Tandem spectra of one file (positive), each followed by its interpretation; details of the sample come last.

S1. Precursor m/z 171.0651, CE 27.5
139.0388 100 C7H7O3+ loss of CH4O
111.0443 99 C6H7O2+ loss of C2H4O2
65.0393 29 C5H5+
83.0497 14 C5H7O+ loss of C3H4O3
68.9978 11
93.0339 9 C6H5O+ loss of C2H6O3
171.0650 9 C8H11O4+ precursor
121.0397 9
72.0450 8
55.0550 7
Interpretation: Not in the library, but it fragments like 2,6-Dimethoxy-4-methylphenol (COc1cc(C)cc(OC)c1O) offset by +1.9793 = +O -CH2. (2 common, 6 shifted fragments) That gives C8H10O4 ([M+H]+). The link is tentative. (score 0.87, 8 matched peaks).

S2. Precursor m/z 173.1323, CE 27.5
173.1321 100 C13H17+ precursor
131.0853 62 C10H11+ loss of C3H6
158.1088 45 C12H14+•
143.0854 39 C11H11+ loss of C2H6
145.1010 28 C11H13+ loss of C2H4
119.0855 23 C9H11+ loss of C4H6
129.0698 17 C10H9+ loss of C3H8
105.0701 13 C8H9+ loss of C5H8
91.0546 13 C7H7+ loss of C6H10
144.0931 12 C11H12+•
Interpretation: Composition C13H17+; not identified further. (p = 1.00).

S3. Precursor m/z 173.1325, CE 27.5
173.1322 100 C13H17+ precursor
158.1088 45 C12H14+•
131.0854 42 C10H11+ loss of C3H6
143.0855 30 C11H11+ loss of C2H6
145.1011 23 C11H13+ loss of C2H4
119.0854 14 C9H11+ loss of C4H6
129.0697 9 C10H9+ loss of C3H8
91.0545 7 C7H7+ loss of C6H10
144.0930 7 C11H12+•
105.0703 5 C8H9+ loss of C5H8
Interpretation: Composition C13H17+; not identified further. (p = 1.00).

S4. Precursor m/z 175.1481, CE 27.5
119.0856 100 C9H11+ loss of C4H8
133.1011 80 C10H13+ loss of C3H6
175.1479 78 C13H19+ precursor
105.0701 43 C8H9+ loss of C5H10
69.0705 30 C5H9+
55.0551 18 C4H7+
91.0546 14 C7H7+ loss of C6H12
81.0704 13 C6H9+ loss of C7H10
107.0858 11 C8H11+ loss of C5H8
83.0861 10 C6H11+ loss of C7H8
Interpretation: Composition C13H19+; not identified further. (p = 1.00).
Structure candidates for C13H20O [M+H-H2O]+, most likely first: 2,5,5-trimethyl-1,3,6,7-tetrahydronaphthalen-2-ol, CC1(O)CC=C2C(=CCCC2(C)C)C1 (0.12); CC1=CC2=CC(O)CC(C)(C)C2CC1 (in silico) (0.03); something else (0.85)

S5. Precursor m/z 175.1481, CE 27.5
119.0856 100 C9H11+ loss of C4H8
133.1011 94 C10H13+ loss of C3H6
175.1479 90 C13H19+ precursor
105.0702 53 C8H9+ loss of C5H10
69.0706 33 C5H9+
91.0546 18 C7H7+ loss of C6H12
95.0859 17 C7H11+ loss of C6H8
55.0551 16 C4H7+
81.0704 15 C6H9+ loss of C7H10
147.1165 15 C11H15+ loss of C2H4
Interpretation: Composition C13H19+; not identified further. (p = 1.00).
Structure candidates for C13H20O [M+H-H2O]+, most likely first: 2,5,5-trimethyl-1,3,6,7-tetrahydronaphthalen-2-ol, CC1(O)CC=C2C(=CCCC2(C)C)C1 (0.12); CC1=CC2=CC(O)CC(C)(C)C2CC1 (in silico) (0.03); something else (0.85)

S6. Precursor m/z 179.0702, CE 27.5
151.0389 100 C8H7O3+ loss of C2H4
119.0491 15 C8H7O+ loss of C2H4O2
179.0702 15 C10H11O3+ precursor
151.0502 14
55.0187 11 C3H3O+
123.0438 9 C7H7O2+ loss of C3H4O
141.0547 8 C7H9O3+ loss of C3H2
91.0546 7 C7H7+ loss of C3H4O3
133.0285 6 C8H5O2+ loss of C2H6O
147.0442 6 C9H7O2+ loss of CH4O
Interpretation: Composition C10H11O3+; not identified further. (p = 1.00).

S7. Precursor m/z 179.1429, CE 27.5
81.0704 100 C6H9+ loss of C6H10O
95.0859 92 C7H11+ loss of C5H8O
161.1322 91 C12H17+ loss of H2O
179.1427 88 C12H19O+ precursor
119.0856 60 C9H11+ loss of C3H8O
93.0702 47 C7H9+ loss of C5H10O
67.0549 41 C5H7+
105.0702 39 C8H9+ loss of C4H10O
91.0546 37 C7H7+ loss of C5H12O
133.1011 35 C10H13+ loss of C2H6O
Interpretation: Composition C12H19O+; not identified further. (p = 1.00).
Structure candidates for C12H18O [M+H]+, most likely first: 2-(cyclohexen-1-yl)cyclohexan-1-one, O=C1CCCCC1C1=CCCCC1 (0.11); something else (0.89)

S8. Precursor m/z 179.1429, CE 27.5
161.1322 100 C12H17+ loss of H2O
179.1428 92 C12H19O+ precursor
95.0858 76 C7H11+ loss of C5H8O
119.0855 73 C9H11+ loss of C3H8O
81.0704 64 C6H9+ loss of C6H10O
93.0702 64 C7H9+ loss of C5H10O
105.0702 54 C8H9+ loss of C4H10O
91.0546 49 C7H7+ loss of C5H12O
133.1010 42 C10H13+ loss of C2H6O
135.1165 35 C10H15+ loss of C2H4O
Interpretation: Composition C12H19O+; not identified further. (p = 1.00).
Structure candidates for C12H18O [M+H]+, most likely first: 2-(cyclohexen-1-yl)cyclohexan-1-one, O=C1CCCCC1C1=CCCCC1 (0.11); something else (0.89)

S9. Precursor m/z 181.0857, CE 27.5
181.0856 100 C10H13O3+ precursor
148.0517 56 C9H8O2+•
98.9756 22
116.9860 18
137.0595 17 C8H9O2+ loss of C2H4O
91.0546 10 C7H7+ loss of C3H6O3
151.0385 8 C8H7O3+ loss of C2H6
134.9961 7
123.0440 6 C7H7O2+ loss of C3H6O
138.0674 6 C8H10O2+•
Interpretation: Composition C10H13O3+; not identified further. (p = 1.00).
Structure candidates for C10H14O4 [M+H-H2O]+, most likely first: 3,4,5-Trimethoxybenzyl alcohol, COc1cc(CO)cc(OC)c1OC (0.16); something else (0.84)

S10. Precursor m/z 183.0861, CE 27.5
69.0341 100 C4H5O+
83.0496 31 C5H7O+
85.0289 29 C4H5O2+ loss of C2H10O4
57.0343 19 C3H5O+
111.0441 17 C6H7O2+ loss of H8O4
61.0291 15 C2H5O2+
129.0544 15 C6H9O3+ loss of 3 H2O
55.0551 14 C4H7+
99.0443 10 C5H7O2+ loss of CH8O4
55.0186 9 C3H3O+
Interpretation: [M+H]+ of C6H14O6. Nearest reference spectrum Mannitol, C(O)(C(O)CO)C(O)C(O)CO; the fit is partial, so an isomer is as likely. (Organooxygen compounds).

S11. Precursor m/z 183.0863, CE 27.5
69.0341 100 C4H5O+
83.0496 32 C5H7O+
85.0289 26 C4H5O2+ loss of C2H10O4
57.0343 21 C3H5O+
111.0442 17 C6H7O2+ loss of H8O4
61.0291 16 C2H5O2+
55.0550 14 C4H7+
129.0545 13 C6H9O3+ loss of 3 H2O
99.0443 9 C5H7O2+ loss of CH8O4
87.0444 9 C4H7O2+ loss of C2H8O4
Interpretation: C6H14O6, [M+H]+: Mannitol or an isomer (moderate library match). OCC(O)C(O)C(O)C(O)CO. (Organic oxygen compounds > Organooxygen compounds).

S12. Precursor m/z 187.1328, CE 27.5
85.0653 100 C5H9O+
67.0549 83 C5H7+
71.0498 79 C4H7O+
133.1011 72 C10H13+ loss of 3 H2O
81.0704 61 C6H9+
109.1014 60 C8H13+ loss of C2H6O3
105.0701 59 C8H9+ loss of C2H10O3
91.0546 44 C7H7+ loss of C3H12O3
151.1116 41 C10H15O+ loss of 2 H2O
107.0857 38 C8H11+ loss of C2H8O3
Interpretation: Composition C10H19O3+; not identified further. (p = 0.94).

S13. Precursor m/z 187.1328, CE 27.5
83.0496 100 C5H7O+
83.0860 71 C6H11+
113.0598 48 C6H9O2+ loss of C4H10O
55.0550 28 C4H7+
109.1014 26 C8H13+ loss of C2H6O3
81.0704 26 C6H9+
61.0291 25 C2H5O2+
105.0549 17 C4H9O3+ loss of C6H10
67.0549 14 C5H7+
123.1168 13 C9H15+ loss of CH2O2 + H2O
Interpretation: Composition C10H19O3+; not identified further. (p = 1.00).

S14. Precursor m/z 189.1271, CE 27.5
189.1271 100 C13H17O+ precursor
171.1165 60 C13H15+ loss of H2O
156.0931 58 C12H12+•
119.0857 58 C9H11+ loss of C4H6O
105.0701 32 C8H9+ loss of C5H8O
92.0887 30
147.1172 28 C11H15+ loss of C2H2O
145.1012 15 C11H13+ loss of C2H4O
91.0546 14 C7H7+ loss of C6H10O
147.0807 9 C10H11O+ loss of C3H6
Interpretation: Composition C13H17O+; not identified further. (p = 1.00).

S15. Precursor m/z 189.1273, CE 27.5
189.1273 100 C13H17O+ precursor
119.0856 97 C9H11+ loss of C4H6O
105.0702 77 C8H9+ loss of C5H8O
156.0933 60 C12H12+•
171.1165 56 C13H15+ loss of H2O
147.1167 50 C11H15+ loss of C2H2O
161.1321 28 C12H17+ loss of CO
147.0804 23 C10H11O+ loss of C3H6
91.0547 22 C7H7+ loss of C6H10O
92.0899 21
Interpretation: Composition C13H17O+; not identified further. (p = 1.00).

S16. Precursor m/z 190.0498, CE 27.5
162.0547 100 C9H8NO2+ loss of CO
190.0495 25 C10H8NO3+ precursor
Interpretation: Likely formula C10H7NO3 ([M+H]+, ion C10H8NO3+). (p = 0.94).
Structure candidates for C10H7NO3 [M+H]+, most likely first: Kynurenic acid, O=C(O)c1cc(=O)c2ccccc2[nH]1 (0.41); (8-hydroxyquinolin-2-yl) formate, O=COc1ccc2cccc(O)c2n1 (0.13); (4-oxo-1H-quinolin-2-yl) formate, O=COc1cc(=O)c2ccccc2[nH]1 (0.05); something else (0.41)

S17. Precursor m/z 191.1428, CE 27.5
191.1427 100 C13H19O+ precursor
133.1011 83 C10H13+ loss of C3H6O
107.0858 73 C8H11+ loss of C5H8O
105.0701 56 C8H9+ loss of C5H10O
121.1012 41 C9H13+ loss of C4H6O
93.0703 39 C7H9+ loss of C6H10O
95.0858 34 C7H11+ loss of C6H8O
119.0855 31 C9H11+ loss of C4H8O
173.1322 30 C13H17+ loss of H2O
131.0855 28 C10H11+ loss of C3H8O
Interpretation: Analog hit: Dihydrojasmonic Acid | CCCCCC1C(=O)CCC1CC(=O)O | [M+H-2H2O]+ | delta +14.0157 | +CH2. (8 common, 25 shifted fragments) That gives C13H19O+. Probably one more CH2 (methylated form or homolog); the site is not known. The formula is firmer than the structure.

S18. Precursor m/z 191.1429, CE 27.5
107.0858 100 C8H11+ loss of C5H8O
191.1427 100 C13H19O+ precursor
121.1012 88 C9H13+ loss of C4H6O
133.1012 58 C10H13+ loss of C3H6O
173.1322 54 C13H17+ loss of H2O
105.0701 54 C8H9+ loss of C5H10O
93.0701 53 C7H9+ loss of C6H10O
121.0648 52 C8H9O+ loss of C5H10
131.0853 51 C10H11+ loss of C3H8O
149.0960 41 C10H13O+ loss of C3H6
Interpretation: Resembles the [M+H-2H2O]+ spectrum of Dihydrojasmonic Acid (CCCCCC1C(=O)CCC1CC(=O)O, m/z 177.1274); the precursor differs by +CH2. 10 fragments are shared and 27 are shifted. Ion formula C13H19O+. Likely change: one more CH2 (methylated form or homolog). The link is tentative.

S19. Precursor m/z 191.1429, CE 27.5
133.1010 100 C10H13+ loss of C3H6O
137.0958 21 C9H13O+ loss of C4H6
107.0858 19 C8H11+ loss of C5H8O
191.1426 14 C13H19O+ precursor
105.0699 12 C8H9+ loss of C5H10O
121.1011 12 C9H13+ loss of C4H6O
173.1321 11 C13H17+ loss of H2O
69.0342 9 C4H5O+
91.0545 8 C7H7+
131.0853 8 C10H11+ loss of C3H8O
Interpretation: Composition C13H19O+; not identified further. (p = 1.00).
Structure candidates, most likely first: CC1=CC(=O)CC(C)(C)C1C=CC(C)O as [M+H-H2O]+ (0.08); 4-(2,6,6-Trimethylcyclohexa-1,3-dienyl)but-3-en-2-one, CC(=O)C=CC1=C(C)C=CCC1(C)C as [M+H]+ (0.05); CC(=O)C=CC1C(C)=CCC(O)C1(C)C as [M+H-H2O]+ (0.04); Megastigmatrienone, C=CC=CC1C(C)=CC(=O)CC1(C)C as [M+H]+ (0.03); something else (0.80)

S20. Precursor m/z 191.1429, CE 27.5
133.1010 100 C10H13+ loss of C3H6O
107.0855 19 C8H11+ loss of C5H8O
137.0958 18 C9H13O+ loss of C4H6
105.0702 18 C8H9+ loss of C5H10O
121.1010 13 C9H13+ loss of C4H6O
92.0890 8
149.1323 8 C11H17+ loss of C2H2O
91.0543 8 C7H7+
93.0703 7 C7H9+ loss of C6H10O
191.1421 7 C13H19O+ precursor
Interpretation: Composition C13H19O+; not identified further. (p = 1.00).
Structure candidates, most likely first: CC1=CC(=O)CC(C)(C)C1C=CC(C)O as [M+H-H2O]+ (0.08); 4-(2,6,6-Trimethylcyclohexa-1,3-dienyl)but-3-en-2-one, CC(=O)C=CC1=C(C)C=CCC1(C)C as [M+H]+ (0.05); CC(=O)C=CC1C(C)=CCC(O)C1(C)C as [M+H-H2O]+ (0.04); Megastigmatrienone, C=CC=CC1C(C)=CC(=O)CC1(C)C as [M+H]+ (0.03); something else (0.80)

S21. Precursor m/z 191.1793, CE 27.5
191.1790 100 C14H23+ precursor
121.1012 58 C9H13+ loss of C5H10
95.0858 57 C7H11+ loss of C7H12
135.1167 52 C10H15+ loss of C4H8
107.0858 47 C8H11+ loss of C6H12
93.0702 41 C7H9+ loss of C7H14
69.0705 36 C5H9+
109.1013 25 C8H13+ loss of C6H10
55.0550 13 C4H7+
81.0703 11 C6H9+
Interpretation: Composition C14H23+; not identified further. (p = 1.00).

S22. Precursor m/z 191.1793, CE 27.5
191.1790 100 C14H23+ precursor
95.0858 70 C7H11+ loss of C7H12
121.1012 67 C9H13+ loss of C5H10
107.0857 54 C8H11+ loss of C6H12
93.0702 51 C7H9+ loss of C7H14
135.1167 42 C10H15+ loss of C4H8
69.0706 36 C5H9+
109.1013 29 C8H13+ loss of C6H10
55.0550 13 C4H7+
149.1321 13 C11H17+ loss of C3H6
Interpretation: Composition C14H23+; not identified further. (p = 1.00).

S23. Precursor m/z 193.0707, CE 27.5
129.0181 100 C5H5O4+ loss of C2H8O2
111.0443 83 C6H7O2+ loss of CH6O4
68.9978 73 C3HO2+
69.0342 70 C4H5O+
85.0289 52 C4H5O2+
139.0025 48
111.0078 42 C5H3O3+ loss of C2H10O3
73.0290 42 C3H5O2+
115.0391 37 C5H7O3+ loss of C2H6O3
57.0343 37 C3H5O+
Interpretation: Likely formula C7H12O6 ([M+H]+, ion C7H13O6+). (p = 0.97).
Structure candidates for C7H12O6 [M+H]+, most likely first: Quinic acid, O=C(O)C1(O)CC(O)C(O)C(O)C1 (0.18); 2-(3,4,5-trihydroxyoxan-2-yl)acetic acid, O=C(O)CC1OCC(O)C(O)C1O (0.04); 3,4,5-trihydroxy-6-methyloxane-2-carboxylic acid, CC1OC(C(=O)O)C(O)C(O)C1O (0.03); something else (0.75)

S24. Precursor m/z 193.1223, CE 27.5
57.0343 100 C3H5O+
91.0546 55 C7H7+
119.0856 52 C9H11+ loss of C3H6O2
93.0703 40 C7H9+
121.0649 26 C8H9O+ loss of C4H8O
105.0701 26 C8H9+ loss of C4H8O2
95.0496 20 C6H7O+ loss of C6H10O
147.0803 19 C10H11O+ loss of C2H6O
67.0550 17 C5H7+
81.0339 16 C5H5O+
Interpretation: Composition C12H17O2+; not identified further. (p = 1.00).
Structure candidates for C12H16O2 [M+H]+, most likely first: CCC(=O)C=CC=CC=CC(=O)CC (in silico) (0.11); something else (0.89)

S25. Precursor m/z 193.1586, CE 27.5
135.1167 100 C10H15+ loss of C3H6O
109.1014 100 C8H13+ loss of C5H8O
119.0856 70 C9H11+ loss of C4H10O
123.0804 70 C8H11O+ loss of C5H10
95.0858 55 C7H11+ loss of C6H10O
121.1011 54 C9H13+ loss of C4H8O
137.0959 52 C9H13O+ loss of C4H8
81.0704 45 C6H9+
193.1583 44 C13H21O+ precursor
107.0858 43 C8H11+ loss of C5H10O
Interpretation: Composition C13H21O+; not identified further. (p = 1.00).
Structure candidates for C13H20O [M+H]+, most likely first: Ionone, CC(=O)C=CC1C(C)=CCCC1(C)C (0.12); something else (0.88)

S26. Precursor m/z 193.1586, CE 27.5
109.1014 100 C8H13+ loss of C5H8O
135.1166 86 C10H15+ loss of C3H6O
123.0804 75 C8H11O+ loss of C5H10
119.0856 68 C9H11+ loss of C4H10O
95.0858 62 C7H11+ loss of C6H10O
107.0857 60 C8H11+ loss of C5H10O
121.1011 56 C9H13+ loss of C4H8O
137.0959 52 C9H13O+ loss of C4H8
81.0704 44 C6H9+
193.1582 44 C13H21O+ precursor
Interpretation: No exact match. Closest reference: b-Caryophyllene oxide, C=C1CCC2OC2(C)CCC2C1CC2(C)C ([M+H]+ 221.1900), shifted by -28.0313 (-C2H4). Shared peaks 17, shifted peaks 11. Likely C13H20O, observed as [M+H]+. The link is tentative.

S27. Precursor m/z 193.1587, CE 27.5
133.1011 100 C10H13+ loss of C3H8O
175.1479 73 C13H19+ loss of H2O
119.0856 68 C9H11+ loss of C4H10O
135.1167 42 C10H15+ loss of C3H6O
107.0858 39 C8H11+ loss of C5H10O
95.0859 36 C7H11+ loss of C6H10O
109.1014 35 C8H13+ loss of C5H8O
105.0702 33 C8H9+ loss of C5H12O
93.0702 24 C7H9+
193.1584 23 C13H21O+ precursor
Interpretation: Level 3: related to the [M+H-2H2O]+ ion of 12-Hydroxy lauric acid, O=C(O)CCCCCCCCCCCO, with +C (+12.0000 Da). (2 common, 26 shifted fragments) That gives C13H21O+. The scaffold is a hypothesis.

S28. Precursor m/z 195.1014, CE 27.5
107.0494 100 C7H7O+ loss of C4H8O2
167.0700 33 C9H11O3+ loss of C2H4
195.1013 29 C11H15O3+ precursor
163.0751 24 C10H11O2+ loss of CH4O
135.0803 24 C9H11O+ loss of C2H4O2
105.0702 15 C8H9+ loss of C3H6O3
79.0547 14 C6H7+
103.0545 13 C8H7+ loss of C3H8O3
91.0546 10 C7H7+
115.0544 10 C9H7+ loss of C2H8O3
Interpretation: Composition C11H15O3+; not identified further. (p = 1.00).
Structure candidates for C11H14O3 [M+H]+, most likely first: 2,6-Dimethoxy-4-(1-propenyl)phenol, CC=Cc1cc(OC)c(O)c(OC)c1 (0.15); something else (0.85)

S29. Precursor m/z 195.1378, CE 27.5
93.0703 100 C7H9+
95.0858 87 C7H11+
119.0856 76 C9H11+ loss of C3H8O2
137.0960 59 C9H13O+ loss of C3H6O
91.0546 42 C7H7+
159.1166 41 C12H15+ loss of 2 H2O
79.0548 36 C6H7+
81.0703 35 C6H9+
107.0857 31 C8H11+ loss of C4H8O2
163.0387 27
Interpretation: Composition C12H19O2+; not identified further. (p = 1.00).

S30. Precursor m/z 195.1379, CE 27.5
93.0702 100 C7H9+
81.0704 88 C6H9+
135.1167 65 C10H15+ loss of C2H4O2
95.0859 57 C7H11+
67.0549 51 C5H7+
79.0547 51 C6H7+
107.0857 39 C8H11+ loss of C4H8O2
145.0284 38
177.0544 37
91.0546 29 C7H7+
Interpretation: Composition C12H19O2+; not identified further. (p = 1.00).

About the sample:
Organism listed for the study: Prunus persica
MS platform: Q Exactive
Data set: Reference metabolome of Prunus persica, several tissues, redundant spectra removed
